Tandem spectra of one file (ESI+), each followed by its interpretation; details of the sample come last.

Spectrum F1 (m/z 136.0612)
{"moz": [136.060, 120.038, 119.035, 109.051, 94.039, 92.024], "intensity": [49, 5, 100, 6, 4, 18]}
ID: Level 2: Adenine | C5H5N5 | [M+H]+ | Nc1ncnc2[nH]cnc12 No standard was run, so an isomer is possible. (Organoheterocyclic compounds / Imidazopyrimidines). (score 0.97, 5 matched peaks). Observed at 0.3 min.

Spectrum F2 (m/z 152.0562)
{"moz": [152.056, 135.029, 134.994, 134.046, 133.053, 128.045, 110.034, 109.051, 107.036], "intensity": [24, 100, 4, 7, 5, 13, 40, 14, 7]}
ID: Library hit: guanine; C5H5N5O; [M+H]+; n1c(N)[nH]c2nc[nH]c2c1=O. Belongs to Imidazopyrimidines. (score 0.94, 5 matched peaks). Observed at 0.3 min.

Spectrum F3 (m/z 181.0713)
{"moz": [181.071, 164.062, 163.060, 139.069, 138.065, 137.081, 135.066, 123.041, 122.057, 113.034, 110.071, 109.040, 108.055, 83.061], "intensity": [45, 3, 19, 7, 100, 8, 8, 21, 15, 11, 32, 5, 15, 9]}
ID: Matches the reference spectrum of Theobromine. Formula C7H8N4O2, ion [M+H]+, structure c1nc2c(c(=O)[nH]c(=O)n2C)n1C. Belongs to Organoheterocyclic compounds / Imidazopyrimidines. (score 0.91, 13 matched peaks). Observed at 0.6 min.

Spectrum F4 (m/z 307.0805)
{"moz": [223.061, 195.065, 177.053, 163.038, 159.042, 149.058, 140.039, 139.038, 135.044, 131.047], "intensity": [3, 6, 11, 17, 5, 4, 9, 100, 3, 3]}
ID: C15H14O7, seen as [M+H]+. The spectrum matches Epigallocatechin, Oc1cc(O)c2c(c1)OC(c1cc(O)c(O)c(O)c1)C(O)C2 (MSI level 2). (Phenylpropanoids and polyketides > Flavonoids). Observed at 1.4 min.

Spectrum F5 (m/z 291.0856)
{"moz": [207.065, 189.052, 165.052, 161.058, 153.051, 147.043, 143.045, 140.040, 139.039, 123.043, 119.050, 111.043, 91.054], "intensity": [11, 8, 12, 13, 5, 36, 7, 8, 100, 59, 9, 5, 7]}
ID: C15H14O6, seen as [M+H]+. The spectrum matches epicatechin, Oc1cc(O)c2c(c1)OC(c1ccc(O)c(O)c1)C(O)C2 (MSI level 2). Ambiguous: 3`,4,4`,5,7-Pentahydroxyflavan (Oc1cc(O)c2c(c1)OC(c1ccc(O)c(O)c1)CC2O) fits too. Belongs to Phenylpropanoids and polyketides / Flavonoids. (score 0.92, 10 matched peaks). Observed at 1.6 min.

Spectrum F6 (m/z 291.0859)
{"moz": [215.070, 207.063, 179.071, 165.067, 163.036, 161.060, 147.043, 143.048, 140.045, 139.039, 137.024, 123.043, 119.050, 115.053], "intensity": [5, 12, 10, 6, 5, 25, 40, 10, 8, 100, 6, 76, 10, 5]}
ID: C15H14O6, seen as [M+H]+. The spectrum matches epicatechin, Oc1cc(O)c2c(c1)OC(c1ccc(O)c(O)c1)C(O)C2 (MSI level 2). The isomer 3`,4,4`,5,7-Pentahydroxyflavan (Oc1cc(O)c2c(c1)OC(c1ccc(O)c(O)c1)CC2O) fits about as well. Class: Phenylpropanoids and polyketides > Flavonoids. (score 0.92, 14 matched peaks). Observed at 3.1 min.

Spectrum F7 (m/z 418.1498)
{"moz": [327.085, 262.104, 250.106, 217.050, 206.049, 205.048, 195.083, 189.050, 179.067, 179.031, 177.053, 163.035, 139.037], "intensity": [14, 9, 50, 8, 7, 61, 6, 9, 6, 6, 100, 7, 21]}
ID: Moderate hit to N-ethyl-2-pyrrolidinone substituted flavan-3-ols (three hydroxy groups on B-ring), CCN1C(=O)CCC1c1c(O)cc(O)c2c1OC(c1cc(O)c(O)c(O)c1)C(O)C2; C21H23NO8 as [M+H]+. The formula is firmer than the structure. Class: Phenylpropanoids and polyketides > Flavonoids. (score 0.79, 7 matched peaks). Observed at 3.3 min.

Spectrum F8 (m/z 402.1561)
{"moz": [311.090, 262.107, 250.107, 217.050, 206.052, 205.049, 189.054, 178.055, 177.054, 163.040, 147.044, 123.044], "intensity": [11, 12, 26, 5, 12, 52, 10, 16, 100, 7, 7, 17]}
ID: Puerins I-IV, C21H23NO7, [M+H]+, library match (level 2). SMILES CCN1C(=O)CCC1c1c(O)cc(O)c2c1OC(c1ccc(O)c(O)c1)C(O)C2. Class: Phenylpropanoids and polyketides > Flavonoids. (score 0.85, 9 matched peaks). Observed at 3.6 min.

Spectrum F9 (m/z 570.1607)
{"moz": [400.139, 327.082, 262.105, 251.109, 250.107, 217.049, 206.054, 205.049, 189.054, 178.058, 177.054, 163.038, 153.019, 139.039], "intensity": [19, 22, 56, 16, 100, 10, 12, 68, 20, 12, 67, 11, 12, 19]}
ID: Tentative: Purines V-VIII gallate (C28H27NO12, [M+H]+), CCN1C(=O)CCC1c1c(O)cc(O)c2c1OC(c1cc(O)c(O)c(O)c1)C(OC(=O)c1cc(O)c(O)c(O)c1)C2, or a close isomer. Observed at 3.7 min.

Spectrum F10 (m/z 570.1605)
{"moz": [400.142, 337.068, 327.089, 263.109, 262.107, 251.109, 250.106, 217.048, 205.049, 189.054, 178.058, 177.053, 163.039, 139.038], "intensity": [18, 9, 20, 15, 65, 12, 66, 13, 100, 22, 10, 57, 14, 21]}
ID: Neutral formula C28H27NO12 ([M+H]+); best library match Purines V-VIII gallate, SMILES CCN1C(=O)CCC1c1c(O)cc(O)c2c1OC(c1cc(O)c(O)c(O)c1)C(OC(=O)c1cc(O)c(O)c(O)c1)C2. Observed at 3.8 min.

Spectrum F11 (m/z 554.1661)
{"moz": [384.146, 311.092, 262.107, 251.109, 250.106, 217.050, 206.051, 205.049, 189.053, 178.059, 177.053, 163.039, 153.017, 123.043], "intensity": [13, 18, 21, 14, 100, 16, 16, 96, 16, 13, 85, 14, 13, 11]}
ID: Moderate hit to Purines I-IV gallate, CCN1C(=O)CCC1c1c(O)cc(O)c2c1OC(c1ccc(O)c(O)c1)C(OC(=O)c1cc(O)c(O)c(O)c1)C2; C28H27NO11 as [M+H]+. The formula is firmer than the structure. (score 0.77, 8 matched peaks). Observed at 4.0 min.

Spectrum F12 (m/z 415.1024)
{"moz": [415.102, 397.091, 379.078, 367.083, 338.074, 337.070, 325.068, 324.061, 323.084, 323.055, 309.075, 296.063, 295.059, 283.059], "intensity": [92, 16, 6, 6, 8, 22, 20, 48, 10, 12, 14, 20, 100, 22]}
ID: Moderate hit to chafuroside A, O=c1cc(-c2ccc(O)cc2)oc2cc3c(c(O)c12)C1OC(CO)C(O)C(O)C1O3; C21H18O9 as [M+H]+. The formula is firmer than the structure. (Phenylpropanoids and polyketides > Flavonoids). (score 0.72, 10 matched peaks). Observed at 4.3 min.

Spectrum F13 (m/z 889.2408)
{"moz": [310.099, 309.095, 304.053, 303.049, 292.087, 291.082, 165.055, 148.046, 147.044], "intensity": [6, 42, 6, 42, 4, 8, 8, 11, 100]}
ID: [M+H]+ of camelliquercetiside C (C41H44O22); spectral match. CC1OC(OCC2OC(Oc3c(-c4ccc(O)c(O)c4)oc4cc(O)cc(O)c4c3=O)C(OC(=O)C=Cc3ccc(O)cc3)C(OC3OCC(O)C(O)C3O)C2O)C(O)C(O)C1O Isomers are not excluded. Class: Phenylpropanoids and polyketides / Flavonoids. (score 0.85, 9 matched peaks). Observed at 4.5 min.

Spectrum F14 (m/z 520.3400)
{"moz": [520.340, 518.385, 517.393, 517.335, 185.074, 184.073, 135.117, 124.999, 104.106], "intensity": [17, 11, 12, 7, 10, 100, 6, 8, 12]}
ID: LPC 18:2, C26H50NO7P, [M+H]+; lysophosphatidylcholine by its class-specific fragments. The chain is known only by its carbons and double bonds. Observed at 6.8 min.

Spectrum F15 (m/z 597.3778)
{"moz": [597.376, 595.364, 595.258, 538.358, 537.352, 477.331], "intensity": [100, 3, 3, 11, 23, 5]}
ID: Likely formula C34H54O7 ([M+Na]+, ion C34H54NaO7+). Observed at 6.9 min.

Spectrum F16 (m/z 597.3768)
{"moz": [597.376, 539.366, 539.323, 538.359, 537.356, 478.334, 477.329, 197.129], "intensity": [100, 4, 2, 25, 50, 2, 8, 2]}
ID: Likely formula C34H54O7 ([M+Na]+, ion C34H54NaO7+). Observed at 7.2 min.

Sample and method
Sample origin: Camellia sinensis
Instrument: maXis
Extract: ethanol-water (19:1)
Treatment: no brewing (dry leaves)
Brand: Allegro
Method: C18 RP-UHPLC, maXis Impact HD, ESI positive
Material: dry tea leaves
Strain: Oolong tea
Data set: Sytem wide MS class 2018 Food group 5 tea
Keywords: tea, food, GFOP
